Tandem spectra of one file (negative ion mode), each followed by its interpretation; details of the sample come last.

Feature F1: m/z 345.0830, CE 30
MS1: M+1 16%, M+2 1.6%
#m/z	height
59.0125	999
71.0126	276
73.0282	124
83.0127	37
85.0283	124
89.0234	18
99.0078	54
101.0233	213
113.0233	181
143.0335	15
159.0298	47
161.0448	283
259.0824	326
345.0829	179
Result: Composition C14H17O10-; not identified further. Estimated probability 0.95. Elutes at 8.4 min.
Peak assignments: 59.0125 C2H3O2-; 71.0126 C3H3O2-; 73.0282 C3H5O2-; 85.0283 C4H5O2-; 99.0078 C4H3O3-; 101.0233 C4H5O3-; 113.0233 C5H5O3-; 161.0448 C6H9O5-; 345.0829 precursor

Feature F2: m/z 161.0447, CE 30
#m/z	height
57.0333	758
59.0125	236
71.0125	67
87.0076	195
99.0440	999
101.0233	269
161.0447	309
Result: Composition C6H9O5-; not identified further. Class: Fatty Acyls. Estimated probability 1.00. Elutes at 6.6 min.
Peak assignments: 57.0333 C3H5O-; 59.0125 C2H3O2-; 71.0125 C3H3O2- (loss of C3H6O3); 87.0076 C3H3O3- (loss of C3H6O2); 99.0440 C5H7O2- (loss of CH2O3); 101.0233 C4H5O3- (loss of C2H4O2); 161.0447 precursor

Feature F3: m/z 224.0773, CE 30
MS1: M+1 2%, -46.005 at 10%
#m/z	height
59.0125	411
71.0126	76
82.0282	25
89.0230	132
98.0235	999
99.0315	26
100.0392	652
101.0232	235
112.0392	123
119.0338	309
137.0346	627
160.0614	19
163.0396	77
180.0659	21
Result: Level 2: 2-amino-3,4,5,6-tetrahydroxyhexanal | C6H13NO5 | [M+HCOO]- | NC(C=O)C(O)C(O)C(O)CO Isomers are not excluded. Class: Organooxygen compounds. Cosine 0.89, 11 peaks. Elutes at 8.8 min.
Peak assignments: 59.0125 C2H3O2-; 71.0126 C3H3O2-; 82.0282 C4H4NO-; 89.0230 C3H5O3-; 98.0235 C4H4NO2-; 100.0392 C4H6NO2-; 101.0232 C4H5O3-; 112.0392 C5H6NO2-; 119.0338 C4H7O4- (*C(O)C(O)C(O)CO)

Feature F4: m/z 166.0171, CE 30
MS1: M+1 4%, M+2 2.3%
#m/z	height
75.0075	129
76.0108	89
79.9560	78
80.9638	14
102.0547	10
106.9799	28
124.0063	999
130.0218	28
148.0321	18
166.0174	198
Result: Composition C4H8NO4S-; not identified further. Class: Organic sulfonic acids and derivatives. Estimated probability 0.98. Elutes at 8.2 min.
Peak assignments: 75.0075 C2H3O3- (loss of C2H5NOS); 124.0063 C2H6NO3S- (loss of C2H2O); 166.0174 precursor

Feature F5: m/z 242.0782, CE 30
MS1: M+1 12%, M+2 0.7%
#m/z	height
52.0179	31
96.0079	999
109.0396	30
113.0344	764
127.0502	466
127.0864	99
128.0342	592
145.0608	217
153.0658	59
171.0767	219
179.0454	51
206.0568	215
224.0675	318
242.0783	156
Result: Composition C9H12N3O5-; not identified further. Class: Carboxylic acids and derivatives. Estimated probability 1.00. Elutes at 9.0 min.
Peak assignments: 96.0079 C4H2NO2-; 113.0344 C4H5N2O2-; 127.0502 C5H7N2O2-; 127.0864 C6H11N2O-; 128.0342 C5H6NO3-; 145.0608 C5H9N2O3- (loss of C4H3NO2); 153.0658 C7H9N2O2- (loss of C2H3NO3); 171.0767 C7H11N2O3- (loss of C2HNO2); 179.0454 C8H7N2O3- (loss of CH5NO2); 242.0783 precursor

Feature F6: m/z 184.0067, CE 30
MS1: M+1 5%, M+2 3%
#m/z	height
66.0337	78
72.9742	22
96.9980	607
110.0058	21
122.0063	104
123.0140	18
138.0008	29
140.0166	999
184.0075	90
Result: C7H6NO3S- fits the precursor and fragments; [M-H]- of C7H7NO3S. Structure not assigned. Elutes at 5.9 min.
Peak assignments: 66.0337 C4H4N-; 96.9980 C4H3NS-•; 122.0063 C6H4NS- (loss of CH2O3); 140.0166 C6H6NOS- (loss of CO2); 184.0075 precursor

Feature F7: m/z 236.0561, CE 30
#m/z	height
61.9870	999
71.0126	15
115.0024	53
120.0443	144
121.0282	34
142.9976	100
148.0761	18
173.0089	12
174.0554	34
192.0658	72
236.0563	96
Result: Composition C11H10NO5-; not identified further. Estimated probability 0.99. Elutes at 6.2 min.
Peak assignments: 115.0024 C4H3O4-; 120.0443 C7H6NO-; 142.9976 C5H3O5- (loss of C6H7N); 192.0658 C10H10NO3- (loss of CO2); 236.0563 precursor

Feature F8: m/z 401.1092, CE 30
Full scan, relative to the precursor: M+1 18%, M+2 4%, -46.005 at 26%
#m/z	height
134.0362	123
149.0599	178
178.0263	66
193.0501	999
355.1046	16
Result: Composition C17H21O11-; not identified further. Estimated probability 1.00. Elutes at 5.7 min.
Peak assignments: 134.0362 C8H6O2-•; 149.0599 C9H9O2-; 193.0501 C10H9O4-

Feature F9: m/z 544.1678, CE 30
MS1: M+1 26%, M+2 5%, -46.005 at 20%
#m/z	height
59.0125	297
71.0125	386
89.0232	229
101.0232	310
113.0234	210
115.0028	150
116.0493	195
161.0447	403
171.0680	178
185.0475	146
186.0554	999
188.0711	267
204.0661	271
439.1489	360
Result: Composition C23H30NO14-; not identified further. Estimated probability 0.92. Elutes at 5.7 min.
Peak assignments: 59.0125 C2H3O2-; 71.0125 C3H3O2-; 89.0232 C3H5O3-; 101.0232 C4H5O3-; 113.0234 C5H5O3-; 115.0028 C4H3O4-; 116.0493 C8H6N-; 161.0447 C6H9O5-; 171.0680 C11H9NO-•; 185.0475 C11H7NO2-•; 186.0554 C11H8NO2-; 188.0711 C11H10NO2-; 204.0661 C11H10NO3-

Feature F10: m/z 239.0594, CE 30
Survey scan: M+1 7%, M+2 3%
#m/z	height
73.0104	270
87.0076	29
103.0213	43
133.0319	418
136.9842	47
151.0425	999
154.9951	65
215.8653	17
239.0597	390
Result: Tentative composition C8H15O6S-. Estimated probability 0.80. Elutes at 7.7 min.
Peak assignments: 73.0104 C3H5S-; 103.0213 C4H7OS-; 133.0319 C5H9O2S-; 151.0425 C5H11O3S- (loss of C3H4O3); 239.0597 precursor

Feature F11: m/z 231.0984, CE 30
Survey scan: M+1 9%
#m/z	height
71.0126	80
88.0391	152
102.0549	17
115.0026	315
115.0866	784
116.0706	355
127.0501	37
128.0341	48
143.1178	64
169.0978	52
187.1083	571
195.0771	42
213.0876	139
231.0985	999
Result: Level 3: related to the [M-H]- ion of Val-Glu, CC(C)C(N)C(=O)NC(CCC(=O)O)C(=O)O, with -CH2 (-14.0157 Da). (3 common, 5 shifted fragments) That gives C9H16N2O5 ([M-H]-). The link is tentative. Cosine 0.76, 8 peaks. Elutes at 8.2 min.
Peak assignments: 88.0391 C3H6NO2-; 102.0549 C4H8NO2-; 115.0866 C5H11N2O-; 116.0706 C5H10NO2-; 128.0341 C5H6NO3-; 143.1178 C7H15N2O- (loss of C2O4); 169.0978 C8H13N2O2- (loss of CH2O3); 187.1083 C8H15N2O3- (loss of CO2); 231.0985 precursor

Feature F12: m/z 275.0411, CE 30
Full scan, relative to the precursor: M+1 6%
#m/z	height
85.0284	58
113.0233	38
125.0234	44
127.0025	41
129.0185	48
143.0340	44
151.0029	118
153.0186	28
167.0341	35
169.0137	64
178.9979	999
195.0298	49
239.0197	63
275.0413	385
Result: Tentative composition C10H11O9-. Estimated probability 0.66. Elutes at 9.1 min.
Peak assignments: 85.0284 C4H5O2-; 125.0234 C6H5O3-; 127.0025 C5H3O4-; 129.0185 C5H5O4-; 143.0340 C6H7O4-; 169.0137 C7H5O5-; 275.0413 precursor

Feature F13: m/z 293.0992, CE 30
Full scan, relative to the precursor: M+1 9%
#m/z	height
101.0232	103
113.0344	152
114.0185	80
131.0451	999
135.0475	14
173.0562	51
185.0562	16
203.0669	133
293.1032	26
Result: Likely formula C10H18N2O8 ([M-H]-, ion C10H17N2O8-). Estimated probability 0.98. Elutes at 9.1 min.
Peak assignments: 101.0232 C4H5O3-; 113.0344 C4H5N2O2-; 114.0185 C4H4NO3-; 131.0451 C4H7N2O3-; 173.0562 C6H9N2O4-
Chance of each structure for C10H18N2O8 [M-H]-: NC(=O)CC(N)C(=O)OCC1OC(O)C(O)C(O)C1O (8%); NC(=O)CC(N)C(=O)OCC(=O)C(O)C(O)C(O)CO (6%); something else (86%)

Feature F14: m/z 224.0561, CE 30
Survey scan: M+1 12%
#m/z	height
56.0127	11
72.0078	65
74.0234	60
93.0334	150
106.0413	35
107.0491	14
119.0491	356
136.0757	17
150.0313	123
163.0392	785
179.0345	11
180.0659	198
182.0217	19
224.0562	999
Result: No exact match. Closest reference: Tyrosine, NC(Cc1ccc(O)cc1)C(=O)O ([M-H]- 180.0666), shifted by +43.9898 (+CO2). 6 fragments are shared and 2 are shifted. Formula C10H11NO5, [M-H]-. Probably a carboxyl group added; the site is not known. Treat the relationship as a lead only. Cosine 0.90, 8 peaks. Elutes at 8.3 min.
Peak assignments: 72.0078 C2H2NO2-; 74.0234 C2H4NO2-; 93.0334 C6H5O-; 107.0491 C7H7O-; 119.0491 C8H7O-; 136.0757 C8H10NO- (loss of C2O4); 150.0313 C8H6O3-•; 163.0392 C9H7O3- (loss of CH3NO2); 180.0659 C9H10NO3- (loss of CO2); 224.0562 precursor

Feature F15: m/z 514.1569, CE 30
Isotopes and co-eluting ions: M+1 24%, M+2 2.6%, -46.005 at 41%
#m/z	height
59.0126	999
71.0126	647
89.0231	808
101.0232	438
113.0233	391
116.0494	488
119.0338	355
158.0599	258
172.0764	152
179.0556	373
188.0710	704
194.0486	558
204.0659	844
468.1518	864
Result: Composition C22H28NO13-; not identified further. Estimated probability 0.94. Elutes at 6.3 min.
Peak assignments: 59.0126 C2H3O2-; 71.0126 C3H3O2-; 89.0231 C3H5O3-; 101.0232 C4H5O3-; 113.0233 C5H5O3-; 116.0494 C8H6N-; 119.0338 C4H7O4-; 158.0599 C10H8NO-; 179.0556 C6H11O6-; 188.0710 C11H10NO2-; 204.0659 C11H10NO3-

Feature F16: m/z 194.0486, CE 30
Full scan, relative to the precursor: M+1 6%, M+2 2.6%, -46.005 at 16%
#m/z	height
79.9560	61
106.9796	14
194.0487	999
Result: Composition C6H12NO4S-; not identified further. Estimated probability 1.00. Elutes at 7.4 min.
Peak assignments: 106.9796 C2H3O3S- (loss of C4H9NO); 194.0487 precursor

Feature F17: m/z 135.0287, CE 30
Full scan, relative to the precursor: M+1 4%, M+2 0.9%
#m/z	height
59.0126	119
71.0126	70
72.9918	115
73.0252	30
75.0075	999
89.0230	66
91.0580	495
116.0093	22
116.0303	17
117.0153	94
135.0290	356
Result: Composition C4H7O5-; not identified further. Class: Organooxygen compounds. Estimated probability 0.92. Elutes at 9.1 min.
Peak assignments: 59.0126 C2H3O2- (loss of C2H4O3); 71.0126 C3H3O2- (loss of CH2O2 + H2O); 72.9918 C2HO3- (loss of C2H6O2); 75.0075 C2H3O3- (loss of C2H4O2); 89.0230 C3H5O3- (loss of CH2O2); 135.0290 precursor

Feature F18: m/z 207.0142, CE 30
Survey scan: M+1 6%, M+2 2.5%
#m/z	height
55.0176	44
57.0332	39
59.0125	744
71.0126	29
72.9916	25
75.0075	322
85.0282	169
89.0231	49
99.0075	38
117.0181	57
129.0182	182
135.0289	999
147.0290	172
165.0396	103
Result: Likely formula C6H8O8 ([M-H]-, ion C6H7O8-). Estimated probability 0.84. Elutes at 9.1 min.
Peak assignments: 55.0176 C3H3O-; 59.0125 C2H3O2-; 75.0075 C2H3O3-; 85.0282 C4H5O2-; 89.0231 C3H5O3-; 117.0181 C4H5O4- (loss of C2H2O4); 129.0182 C5H5O4- (loss of CH2O4); 135.0289 C4H7O5- (loss of C2O3)
Chance of each structure for C6H8O8 [M-H]-: 3,4-dihydroxy-2-oxalooxybutanoic acid, O=C(O)C(=O)OC(C(=O)O)C(O)CO (29%); something else (71%)

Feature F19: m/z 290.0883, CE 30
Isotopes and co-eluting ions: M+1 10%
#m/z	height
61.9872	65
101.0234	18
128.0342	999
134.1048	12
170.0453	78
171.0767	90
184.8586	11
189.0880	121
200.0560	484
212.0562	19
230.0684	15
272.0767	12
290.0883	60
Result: Likely formula C11H17NO8 ([M-H]-, ion C11H16NO8-). Class: Carboxylic acids and derivatives. Estimated probability 0.95. Elutes at 8.4 min.
Peak assignments: 128.0342 C5H6NO3-; 170.0453 C7H8NO4-; 290.0883 precursor
Chance of each structure for C11H17NO8 [M-H]-: O=C(O)C1CCC(=O)N1CC1(O)OCC(O)C(O)C1O (20%); N-Fructosyl pyroglutamate, O=C(O)C1CCC(=O)N1CC1(O)OC(CO)C(O)C1O (15%); O=C(CN1C(=O)CCC1C(=O)O)C(O)C(O)C(O)CO (9%); O=CC(O)C(O)C(O)C(O)COC(=O)C1CCC(=O)N1 (3%); something else (53%)

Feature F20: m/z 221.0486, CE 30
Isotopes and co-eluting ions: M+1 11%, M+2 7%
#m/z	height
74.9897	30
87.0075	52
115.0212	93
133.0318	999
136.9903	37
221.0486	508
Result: Tentative composition C8H13O5S-. Estimated probability 0.64. Elutes at 7.6 min.
Peak assignments: 87.0075 C3H3O3-; 115.0212 C5H7OS-; 133.0318 C5H9O2S- (loss of C3H4O3); 221.0486 precursor

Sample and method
Sample origin: Arabidopsis thaliana
MS platform: Thermo Q Exactive HF hybrid Orbitrap
Material: plant tissue
Method: HILIC amide, negative mode
Title: Arabidopsis Nit1 knockout metabolomics
